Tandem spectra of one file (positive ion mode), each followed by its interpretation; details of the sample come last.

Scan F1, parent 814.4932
pico 85.029 intens. 100 C4H5O2+
pico 95.086 intens. 17 C7H11+
pico 97.029 intens. 25 C5H5O2+
pico 107.086 intens. 16 C8H11+
pico 109.029 intens. 8 C6H5O2+
pico 109.102 intens. 19 C8H13+
pico 119.086 intens. 9 C9H11+
pico 121.101 intens. 16 C9H13+
pico 127.039 intens. 35 C6H7O3+
pico 133.101 intens. 9 C10H13+
pico 135.117 intens. 10 C10H15+
pico 145.049 intens. 34 C6H9O4+
pico 147.117 intens. 11 C11H15+
pico 149.133 intens. 14 C11H17+
pico 177.164 intens. 49 C13H21+
pico 187.148 intens. 16 C14H19+
pico 189.164 intens. 12 C14H21+
pico 201.163 intens. 9 C15H21+
pico 203.179 intens. 28 C15H23+
pico 215.180 intens. 11 C16H23+
pico 437.340 intens. 29
pico 455.351 intens. 9 C30H47O3+
Identity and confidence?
Likely formula C42H68O14 ([M+NH4]+, ion C42H72NO14+). Likely class: Prenol lipids. Retention time: 4.6 min.
Structure candidates for C42H68O14 [M+NH4]+, most likely first: CC1(C)CCC2(C(=O)OC3OC(CO)C(OC4OC(CO)C(O)C(O)C4O)C(O)C3O)C(O)CC3(C)C(=CCC4C5(C)CCC(O)C(C)(C)C5CCC43C)C2C1 6% | CC1(C)CCC2(C(=O)O)CCC3(C)C(=CCC4C5(C)CCC(OC6OC(CO)C(O)C(O)C6OC6OC(CO)C(O)C(O)C6O)C(C)(CO)C5CCC43C)C2C1 5% | other 89%

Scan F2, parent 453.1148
pico 175.039 intens. 5 C10H7O3+
pico 188.044 intens. 6
pico 193.050 intens. 4 C10H9O4+
pico 202.060 intens. 49 C10H11NaO3+•
pico 203.068 intens. 7 C10H12NaO3+
pico 207.065 intens. 4 C11H11O4+
pico 215.031 intens. 12 C10H8NaO4+
pico 286.081 intens. 6
pico 333.109 intens. 7 C19H18NaO4+
pico 365.136 intens. 12 C20H22NaO5+ (C2O4 lost)
pico 377.099 intens. 44 C20H18NaO6+ (C2H4O3 lost)
pico 409.125 intens. 100 C21H22NaO7+ (CO2 lost)
pico 421.089 intens. 20 C21H18NaO8+ (CH4O lost)
pico 453.115 intens. 49 C22H22NaO9+ precursor
What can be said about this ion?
Likely formula C22H22O9 ([M+Na]+, ion C22H22NaO9+). Retention time: 4.6 min.

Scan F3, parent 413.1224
pico 147.044 intens. 21 C9H7O2+
pico 159.044 intens. 5 C10H7O2+
pico 165.055 intens. 6 C9H9O3+
pico 175.039 intens. 44 C10H7O3+
pico 191.070 intens. 12 C11H11O3+
pico 193.049 intens. 33 C10H9O4+
pico 207.065 intens. 100 C11H11O4+
pico 303.065 intens. 6 C19H11O4+
pico 363.086 intens. 8 C21H15O6+ (CH6O2 lost)
What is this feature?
Ion formula probably C22H21O8+. Retention time: 4.6 min.

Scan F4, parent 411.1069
pico 145.028 intens. 4 C9H5O2+
pico 173.023 intens. 14
pico 187.039 intens. 13 C11H7O3+
pico 191.034 intens. 16 C10H7O4+
pico 205.049 intens. 100 C11H9O4+
pico 206.057 intens. 25 C11H10O4+•
pico 207.065 intens. 19 C11H11O4+
pico 219.065 intens. 14 C12H11O4+
pico 263.070 intens. 4 C17H11O3+
pico 291.064 intens. 7 C18H11O4+
pico 319.060 intens. 8 C19H11O5+ (C3H8O3 lost)
pico 347.054 intens. 4 C20H11O6+ (C2H8O2 lost)
pico 351.086 intens. 7 C20H15O6+ (C2H4O2 lost)
pico 379.080 intens. 9 C21H15O7+ (CH4O lost)
pico 397.091 intens. 5 C21H17O8+ (CH2 lost)
pico 411.106 intens. 5 C22H19O8+ precursor
Identity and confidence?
Ion formula probably C22H19O8+. Retention time: 4.6 min.

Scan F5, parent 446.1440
pico 173.023 intens. 8
pico 187.039 intens. 9 C11H7O3+
pico 191.034 intens. 10 C10H7O4+
pico 205.049 intens. 100 C11H9O4+
pico 207.065 intens. 21 C11H11O4+
pico 219.065 intens. 13 C12H11O4+
pico 291.065 intens. 5
pico 319.060 intens. 7 C19H11O5+
pico 347.054 intens. 4
pico 351.086 intens. 6 C20H15O6+ (C2H9NO3 lost)
pico 379.081 intens. 12 C21H15O7+ (CH9NO2 lost)
pico 397.092 intens. 10 C21H17O8+ (CH7NO lost)
pico 411.107 intens. 31 C22H19O8+ (H2O + NH3 lost)
What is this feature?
Likely formula C22H20O9 ([M+NH4]+, ion C22H24NO9+). Retention time: 4.6 min.

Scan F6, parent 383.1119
pico 131.049 intens. 4 C9H7O+
pico 147.044 intens. 7 C9H7O2+
pico 149.060 intens. 7 C9H9O2+
pico 159.044 intens. 29 C10H7O2+
pico 175.039 intens. 13 C10H7O3+
pico 177.055 intens. 10 C10H9O3+
pico 191.070 intens. 100 C11H11O3+
pico 193.050 intens. 11 C10H9O4+
pico 207.065 intens. 17 C11H11O4+
pico 263.070 intens. 5 C17H11O3+
pico 305.081 intens. 4 C19H13O4+ (C2H6O3 lost)
pico 323.092 intens. 5 C19H15O5+ (C2H4O2 lost)
pico 351.084 intens. 4
pico 383.111 intens. 4 C21H19O7+ precursor
What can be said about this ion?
Composition C21H19O7+; not identified further. Retention time: 4.7 min.

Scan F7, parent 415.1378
pico 131.049 intens. 5 C9H7O+
pico 147.044 intens. 5 C9H7O2+
pico 159.044 intens. 37 C10H7O2+
pico 175.039 intens. 11 C10H7O3+
pico 189.055 intens. 21 C11H9O3+
pico 190.062 intens. 10 C11H10O3+•
pico 191.070 intens. 100 C11H11O3+
pico 193.050 intens. 7 C10H9O4+
pico 207.065 intens. 16 C11H11O4+
pico 365.102 intens. 15 C21H17O6+ (CH6O2 lost)
pico 397.128 intens. 21 C22H21O7+ (H2O lost)
pico 415.139 intens. 6 C22H23O8+ precursor
Annotation?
Composition C22H23O8+; not identified further. Retention time: 4.7 min.

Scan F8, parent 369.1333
pico 131.049 intens. 6 C9H7O+
pico 159.044 intens. 50 C10H7O2+
pico 191.070 intens. 100 C11H11O3+
pico 221.096 intens. 5 C16H13O+
pico 249.091 intens. 6 C17H13O2+
pico 277.085 intens. 5 C18H13O3+ (C3H8O3 lost)
pico 309.112 intens. 22 C19H17O4+ (C2H4O2 lost)
pico 337.107 intens. 15 C20H17O5+ (CH4O lost)
pico 369.133 intens. 19 C21H21O6+ precursor
Identity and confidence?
Composition C21H21O6+; not identified further. Retention time: 4.7 min.

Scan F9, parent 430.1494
pico 147.044 intens. 15 C9H7O2+
pico 175.039 intens. 40 C10H7O3+
pico 193.049 intens. 32 C10H9O4+
pico 207.065 intens. 100 C11H11O4+
What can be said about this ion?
Composition C22H24NO8+; not identified further. Retention time: 4.7 min.

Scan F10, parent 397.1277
pico 131.049 intens. 5 C9H7O+
pico 159.044 intens. 39 C10H7O2+
pico 189.055 intens. 20 C11H9O3+
pico 190.062 intens. 6
pico 191.070 intens. 100 C11H11O3+
pico 365.102 intens. 5 C21H17O6+ (CH4O lost)
Best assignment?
Composition C22H21O7+; not identified further. Retention time: 4.7 min.

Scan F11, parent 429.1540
pico 131.049 intens. 4 C9H7O+
pico 159.044 intens. 35 C10H7O2+
pico 161.060 intens. 7 C10H9O2+
pico 175.039 intens. 6 C10H7O3+
pico 189.054 intens. 32 C11H9O3+
pico 190.062 intens. 29 C11H10O3+•
pico 191.070 intens. 100 C11H11O3+
pico 193.086 intens. 5 C11H13O3+
pico 221.080 intens. 30 C12H13O4+
pico 347.091 intens. 6 C21H15O5+ (C2H10O3 lost)
pico 365.102 intens. 21 C21H17O6+ (C2H8O2 lost)
pico 397.128 intens. 25 C22H21O7+ (CH4O lost)
pico 429.151 intens. 5 C23H25O8+ precursor
Annotation?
Likely formula C23H24O8 ([M+H]+, ion C23H25O8+). Retention time: 4.8 min.
Structure candidates for C23H24O8 [M+H]+, most likely first: COC(=O)C=Cc1ccc(OCOc2ccc(C=CC(=O)OC)cc2OC)c(OC)c1 18% | COC(=O)C=Cc1cc(OC)c2c(c1)C(C(=O)OC)C(c1ccc(OC)c(OC)c1)O2 7% | other 75%

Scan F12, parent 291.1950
pico 79.055 intens. 25 C6H7+
pico 81.071 intens. 29 C6H9+
pico 83.086 intens. 12 C6H11+
pico 91.055 intens. 30 C7H7+
pico 93.070 intens. 22 C7H9+
pico 97.102 intens. 27 C7H13+
pico 105.070 intens. 15 C8H9+
pico 107.086 intens. 18 C8H11+
pico 117.070 intens. 17 C9H9+
pico 119.086 intens. 56 C9H11+
pico 125.096 intens. 27 C8H13O+
pico 131.086 intens. 33 C10H11+
pico 135.081 intens. 17 C9H11O+
pico 143.085 intens. 22 C11H11+
pico 145.101 intens. 41 C11H13+
pico 147.080 intens. 52 C10H11O+
pico 159.117 intens. 15 C12H15+
pico 161.096 intens. 13 C11H13O+
pico 189.112 intens. 15
pico 255.175 intens. 14 C18H23O+ (2 H2O lost)
pico 273.184 intens. 100 C18H25O2+ (H2O lost)
pico 291.195 intens. 38 C18H27O3+ precursor
Best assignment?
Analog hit: FA 18:2;O3 | [M+H-2H2O]+ | delta -2.0157 | -H2. That gives C18H27O3+. Treat the relationship as a lead only. Retention time: 4.8 min.

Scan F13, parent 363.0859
pico 191.086 intens. 4 C15H11+
pico 219.080 intens. 4 C16H11O+
pico 247.075 intens. 14 C17H11O2+
pico 275.070 intens. 31 C18H11O3+ (C3H4O3 lost)
pico 303.065 intens. 100 C19H11O4+ (C2H4O2 lost)
pico 331.060 intens. 15 C20H11O5+ (CH4O lost)
pico 363.086 intens. 49 C21H15O6+ precursor
Identity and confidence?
Ion formula probably C21H15O6+. Retention time: 4.9 min.

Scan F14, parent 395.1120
pico 159.044 intens. 12 C10H7O2+
pico 173.023 intens. 8
pico 175.039 intens. 7 C10H7O3+
pico 189.055 intens. 27 C11H9O3+
pico 190.062 intens. 31 C11H10O3+•
pico 191.070 intens. 28 C11H11O3+
pico 203.070 intens. 100 C12H11O3+
pico 204.078 intens. 25 C12H12O3+•
pico 205.049 intens. 8 C11H9O4+
pico 219.081 intens. 6 C16H11O+
pico 247.075 intens. 11 C17H11O2+
pico 275.070 intens. 20 C18H11O3+
pico 303.065 intens. 32 C19H11O4+ (C3H8O3 lost)
pico 307.096 intens. 10 C19H15O4+ (C3H4O3 lost)
pico 331.059 intens. 9 C20H11O5+ (C2H8O2 lost)
pico 335.091 intens. 25 C20H15O5+ (C2H4O2 lost)
pico 363.086 intens. 33 C21H15O6+ (CH4O lost)
pico 381.096 intens. 11 C21H17O7+ (CH2 lost)
pico 395.112 intens. 35 C22H19O7+ precursor
Which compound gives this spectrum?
Composition C22H19O7+; not identified further. Retention time: 4.9 min.

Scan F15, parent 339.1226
pico 145.028 intens. 14 C9H5O2+
pico 177.054 intens. 40 C10H9O3+
pico 190.077 intens. 4
pico 191.070 intens. 8 C11H11O3+
pico 192.093 intens. 6
pico 195.117 intens. 5 C15H15+
pico 205.101 intens. 8 C16H13+
pico 207.117 intens. 7 C16H15+
pico 215.086 intens. 5 C17H11+
pico 223.112 intens. 9 C16H15O+
pico 233.096 intens. 39 C17H13O+
pico 235.112 intens. 6 C17H15O+
pico 250.098 intens. 13 C17H14O2+•
pico 251.106 intens. 39 C17H15O2+ (C3H4O3 lost)
pico 261.091 intens. 68 C18H13O2+ (C2H6O3 lost)
pico 263.107 intens. 6 C18H15O2+ (C2H4O3 lost)
pico 279.102 intens. 18 C18H15O3+ (C2H4O2 lost)
pico 289.086 intens. 72 C19H13O3+ (CH6O2 lost)
pico 307.096 intens. 100 C19H15O4+ (CH4O lost)
Which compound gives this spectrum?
Composition C20H19O5+; not identified further. Retention time: 4.9 min.

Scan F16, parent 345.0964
pico 173.060 intens. 6 C11H9O2+
pico 197.060 intens. 6 C13H9O2+
pico 214.063 intens. 6
pico 215.070 intens. 11 C13H11O3+
pico 225.054 intens. 16 C14H9O3+
pico 229.086 intens. 100 C14H13O3+
pico 237.055 intens. 4 C15H9O3+
pico 241.086 intens. 9 C15H13O3+
pico 242.057 intens. 4
pico 243.065 intens. 9 C14H11O4+
pico 245.081 intens. 47 C14H13O4+
pico 253.049 intens. 5
pico 254.058 intens. 7
pico 257.081 intens. 47 C15H13O4+ (C3H4O3 lost)
pico 267.065 intens. 5 C16H11O4+ (C2H6O3 lost)
pico 270.052 intens. 5
pico 285.075 intens. 23 C16H13O5+ (C2H4O2 lost)
pico 303.086 intens. 75 C16H15O6+ (C2H2O lost)
pico 313.070 intens. 7 C17H13O6+ (CH4O lost)
pico 331.081 intens. 24 C17H15O7+ (CH2 lost)
Which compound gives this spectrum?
Likely formula C18H16O7 ([M+H]+, ion C18H17O7+). Retention time: 4.9 min.
Structure candidates for C18H16O7 [M+H]+, most likely first: Trypacidin, COC(=O)C1=CC(=O)C=C(OC)C12Oc1cc(C)cc(OC)c1C2=O 10% | COC(=O)C12Oc3cc(C)cc(O)c3C(=O)C1=CC=CC2OC(C)=O 5% | COC(=O)c1c(O)cc2c(c1C)Oc1cc(OC)cc(C)c1C(=O)O2 (in silico) 3% | other 82%

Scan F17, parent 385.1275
pico 105.070 intens. 25 C8H9+
pico 133.065 intens. 63 C9H9O+
pico 147.044 intens. 20 C9H7O2+
pico 161.023 intens. 20 C9H5O3+
pico 161.060 intens. 71 C10H9O2+
pico 193.049 intens. 14 C10H9O4+
pico 205.049 intens. 19 C11H9O4+
pico 209.096 intens. 30 C15H13O+
pico 223.075 intens. 18 C15H11O2+
pico 237.091 intens. 78 C16H13O2+
pico 251.070 intens. 33 C16H11O3+
pico 261.054 intens. 15
pico 265.085 intens. 100 C17H13O3+
pico 275.070 intens. 18 C18H11O3+
pico 281.117 intens. 14 C18H17O3+
pico 283.096 intens. 37 C17H15O4+
pico 293.080 intens. 55 C18H13O4+ (C3H8O3 lost)
pico 297.112 intens. 100 C18H17O4+ (C3H4O3 lost)
pico 307.096 intens. 24 C19H15O4+ (C2H6O3 lost)
pico 311.091 intens. 35 C18H15O5+ (C3H6O2 lost)
pico 325.107 intens. 82 C19H17O5+ (C2H4O2 lost)
pico 353.101 intens. 62 C20H17O6+ (CH4O lost)
Identity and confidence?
Composition C21H21O7+; not identified further. Retention time: 5.0 min.

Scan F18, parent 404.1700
pico 93.070 intens. 5 C7H9+
pico 121.065 intens. 8 C8H9O+
pico 147.044 intens. 15 C9H7O2+
pico 149.060 intens. 100 C9H9O2+
pico 175.039 intens. 40 C10H7O3+
pico 181.086 intens. 6 C10H13O3+
pico 193.049 intens. 32 C10H9O4+
pico 207.065 intens. 89 C11H11O4+
What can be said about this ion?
Composition C21H26NO7+; not identified further. Retention time: 5.0 min.

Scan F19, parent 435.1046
pico 198.028 intens. 8
pico 199.036 intens. 78 C10H8NaO3+
pico 202.060 intens. 4
pico 203.067 intens. 5 C10H12NaO3+
pico 213.052 intens. 10 C11H10NaO3+
pico 227.031 intens. 13 C11H8NaO4+
pico 229.047 intens. 6 C11H10NaO4+
pico 230.054 intens. 5
pico 231.063 intens. 100 C11H12NaO4+
pico 266.089 intens. 6
pico 294.085 intens. 4
pico 298.114 intens. 4
pico 326.112 intens. 6
pico 354.105 intens. 6
pico 403.078 intens. 100 C21H16NaO7+ (CH4O lost)
pico 435.105 intens. 14 C22H20NaO8+ precursor
Best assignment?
Likely formula C22H20O8 ([M+Na]+, ion C22H20NaO8+). Retention time: 5.0 min.

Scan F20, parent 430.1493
pico 147.044 intens. 16 C9H7O2+
pico 165.055 intens. 6 C9H9O3+
pico 175.039 intens. 41 C10H7O3+
pico 191.070 intens. 4 C11H11O3+
pico 193.049 intens. 36 C10H9O4+
pico 207.065 intens. 100 C11H11O4+
pico 275.070 intens. 12
pico 303.065 intens. 14 C19H11O4+
pico 307.097 intens. 6 C19H15O4+
pico 331.060 intens. 14 C20H11O5+ (C2H13NO3 lost)
pico 335.091 intens. 22 C20H15O5+ (C2H9NO3 lost)
pico 363.086 intens. 31 C21H15O6+ (CH9NO2 lost)
pico 381.096 intens. 8 C21H17O7+ (CH7NO lost)
What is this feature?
Composition C22H24NO8+; not identified further. Retention time: 5.1 min.

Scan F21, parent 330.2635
pico 79.055 intens. 49 C6H7+
pico 81.070 intens. 100 C6H9+
pico 83.050 intens. 30 C5H7O+
pico 83.086 intens. 34 C6H11+
pico 90.977 intens. 37
pico 91.055 intens. 38 C7H7+
pico 93.070 intens. 100 C7H9+
pico 95.050 intens. 31 C6H7O+
pico 95.086 intens. 65 C7H11+
pico 105.070 intens. 33 C8H9+
pico 107.086 intens. 49 C8H11+
pico 109.101 intens. 50 C8H13+
pico 119.086 intens. 41 C9H11+
pico 121.101 intens. 37 C9H13+
pico 133.101 intens. 55 C10H13+
pico 135.117 intens. 50 C10H15+
pico 139.112 intens. 70 C9H15O+
pico 147.117 intens. 32 C11H15+
pico 149.132 intens. 42 C11H17+
pico 159.117 intens. 30 C12H15+
pico 195.138 intens. 62
pico 277.216 intens. 86 C18H29O2+ (2 H2O + NH3 lost)
What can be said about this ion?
Likely formula C18H32O4 ([M+NH4]+, ion C18H36NO4+). Retention time: 5.4 min.

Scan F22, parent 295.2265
pico 79.055 intens. 60 C6H7+
pico 81.070 intens. 98 C6H9+
pico 83.086 intens. 35 C6H11+
pico 90.977 intens. 92
pico 91.055 intens. 38 C7H7+
pico 93.070 intens. 89 C7H9+
pico 95.086 intens. 72 C7H11+
pico 105.070 intens. 40 C8H9+
pico 107.086 intens. 48 C8H11+
pico 109.101 intens. 32 C8H13+
pico 111.081 intens. 38 C7H11O+
pico 119.086 intens. 38 C9H11+
pico 121.101 intens. 41 C9H13+
pico 133.101 intens. 53 C10H13+
pico 135.117 intens. 36 C10H15+
pico 139.111 intens. 29 C9H15O+
pico 147.117 intens. 31 C11H15+
pico 151.111 intens. 40 C10H15O+
pico 158.964 intens. 51
pico 161.132 intens. 31 C12H17+
pico 277.216 intens. 100 C18H29O2+ (H2O lost)
pico 295.226 intens. 63 C18H31O3+ precursor
Identity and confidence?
Composition C18H31O3+; not identified further. Retention time: 5.4 min.

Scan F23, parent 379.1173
pico 107.013 intens. 3
pico 139.039 intens. 26 C7H7O3+
pico 153.054 intens. 17 C8H9O3+
pico 189.054 intens. 5 C11H9O3+
pico 203.087 intens. 3 C16H11+
pico 219.080 intens. 4 C16H11O+
pico 226.062 intens. 3
pico 231.080 intens. 10 C17H11O+
pico 240.078 intens. 32 C15H12O3+•
pico 253.085 intens. 8 C16H13O3+
pico 259.075 intens. 12 C18H11O2+
pico 277.085 intens. 26 C18H13O3+
pico 279.101 intens. 15 C18H15O3+
pico 287.069 intens. 9
pico 291.101 intens. 10 C19H15O3+ (C3H4O3 lost)
pico 292.109 intens. 2
pico 315.065 intens. 9 C20H11O4+ (C2H8O2 lost)
pico 319.096 intens. 28 C20H15O4+ (C2H4O2 lost)
pico 347.091 intens. 20 C21H15O5+ (CH4O lost)
pico 351.122 intens. 4 C21H19O5+ (CO lost)
pico 364.093 intens. 4
pico 379.117 intens. 100 C22H19O6+ precursor
What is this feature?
Composition C22H19O6+; not identified further. Retention time: 5.4 min.

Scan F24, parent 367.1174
pico 191.086 intens. 9 C15H11+
pico 203.086 intens. 5 C16H11+
pico 207.080 intens. 4 C15H11O+
pico 219.081 intens. 15 C16H11O+
pico 231.080 intens. 9 C17H11O+
pico 247.075 intens. 31 C17H11O2+
pico 251.107 intens. 4 C17H15O2+
pico 261.091 intens. 7 C18H13O2+
pico 265.085 intens. 8
pico 275.070 intens. 33 C18H11O3+ (C3H8O3 lost)
pico 279.101 intens. 19 C18H15O3+ (C3H4O3 lost)
pico 289.085 intens. 14
pico 292.072 intens. 7
pico 293.081 intens. 9 C18H13O4+ (C3H6O2 lost)
pico 303.065 intens. 11 C19H11O4+ (C2H8O2 lost)
pico 307.096 intens. 50 C19H15O4+ (C2H4O2 lost)
pico 308.104 intens. 5
pico 335.091 intens. 100 C20H15O5+ (CH4O lost)
pico 339.122 intens. 7
pico 352.093 intens. 11 C20H16O6+•
pico 353.101 intens. 12 C20H17O6+ (CH2 lost)
pico 367.117 intens. 44 C21H19O6+ precursor
Identity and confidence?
Composition C21H19O6+; not identified further. Retention time: 5.5 min.

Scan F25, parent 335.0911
pico 189.070 intens. 5 C15H9+
pico 190.077 intens. 6
pico 191.085 intens. 22 C15H11+
pico 207.081 intens. 19 C15H11O+
pico 219.080 intens. 42 C16H11O+
pico 237.091 intens. 5 C16H13O2+ (C4H2O3 lost)
pico 247.075 intens. 74 C17H11O2+ (C3H4O3 lost)
pico 248.082 intens. 5
pico 251.107 intens. 4 C17H15O2+ (C3O3 lost)
pico 265.086 intens. 7 C17H13O3+ (C3H2O2 lost)
pico 275.070 intens. 83 C18H11O3+ (C2H4O2 lost)
pico 279.101 intens. 22 C18H15O3+ (C2O2 lost)
pico 293.080 intens. 10 C18H13O4+ (C2H2O lost)
pico 303.064 intens. 7
pico 307.096 intens. 35 C19H15O4+ (CO lost)
pico 335.091 intens. 100 C20H15O5+ precursor
What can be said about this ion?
Composition C20H15O5+; not identified further. Retention time: 5.5 min.

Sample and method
Organism: Stachytarpheta cayennensis
Mass spectrometer: Q Exactive
Latitude and longitude as deposited: 21.63 N, 158.04 W
Material: plant
Method: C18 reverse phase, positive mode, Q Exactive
Extract: methanol-water (4:1)
Project: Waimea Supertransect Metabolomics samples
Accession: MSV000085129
